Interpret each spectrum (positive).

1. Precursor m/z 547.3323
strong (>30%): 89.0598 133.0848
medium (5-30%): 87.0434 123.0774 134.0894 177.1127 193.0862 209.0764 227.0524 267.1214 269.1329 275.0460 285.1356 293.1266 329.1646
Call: Ion formula C24H51O13+; adduct and structure open. Another ion of the same compound would help confirm this. (p = 0.91). Elutes at 3.8 min.
Peak formulas, by exact mass: 133.0848 C6H13O3+; 89.0598 C4H9O2+; 87.0434 C4H7O2+

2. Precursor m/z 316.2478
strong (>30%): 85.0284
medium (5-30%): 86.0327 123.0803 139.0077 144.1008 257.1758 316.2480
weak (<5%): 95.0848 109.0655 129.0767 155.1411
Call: Ion formula C17H34NO4+; adduct and structure open. Likely class: Fatty Acyls. (p = 1.00). Elutes at 5.5 min.
Peak formulas, by exact mass: 316.2480 precursor; 144.1008 C7H14NO2+; 85.0284 C4H5O2+

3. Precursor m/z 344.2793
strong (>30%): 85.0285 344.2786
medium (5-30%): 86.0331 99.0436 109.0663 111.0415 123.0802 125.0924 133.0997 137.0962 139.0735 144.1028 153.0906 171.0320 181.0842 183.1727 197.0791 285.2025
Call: Ion formula C19H38NO4+; adduct and structure open. Likely class: Fatty Acyls. (p = 1.00). Elutes at 6.2 min.
Peak formulas, by exact mass: 344.2786 precursor; 183.1727 C12H23O+; 153.0906 C9H13O2+; 137.0962 C9H13O+; 133.0997 C10H13+; 99.0436 C5H7O2+; 85.0285 C4H5O2+

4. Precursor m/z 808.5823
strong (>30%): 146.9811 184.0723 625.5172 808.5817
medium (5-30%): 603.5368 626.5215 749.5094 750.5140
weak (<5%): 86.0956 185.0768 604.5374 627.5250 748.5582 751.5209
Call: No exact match. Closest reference: PC 36:1 ([M+Na]+ 810.5983), shifted by -2.0157 (-H2). So [M+Na]+ of C44H84NO8P. The formula is firmer than the structure. Elutes at 13.2 min.
Peak formulas, by exact mass: 808.5817 precursor; 751.5209 C41H77NaO8P+; 749.5094 C41H75NaO8P+; 625.5172 C41H69O4+; 603.5368 C42H69NO+•; 146.9811 C2H5NaO4P+

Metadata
Source given for the study: Homo sapiens
MS platform: maXis
Study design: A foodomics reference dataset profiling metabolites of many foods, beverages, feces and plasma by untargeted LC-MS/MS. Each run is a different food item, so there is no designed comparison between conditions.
Preparation in this study: Ethanol extraction of food, fecal and plasma samples; C18 reversed-phase UHPLC, positive polarity, Bruker maXis Impact qTOF LC-MS/MS.
Extract: ethanol
Method: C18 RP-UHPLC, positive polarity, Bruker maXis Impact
Data set: CIAO C18-LC-MS/MS Positive Polarity
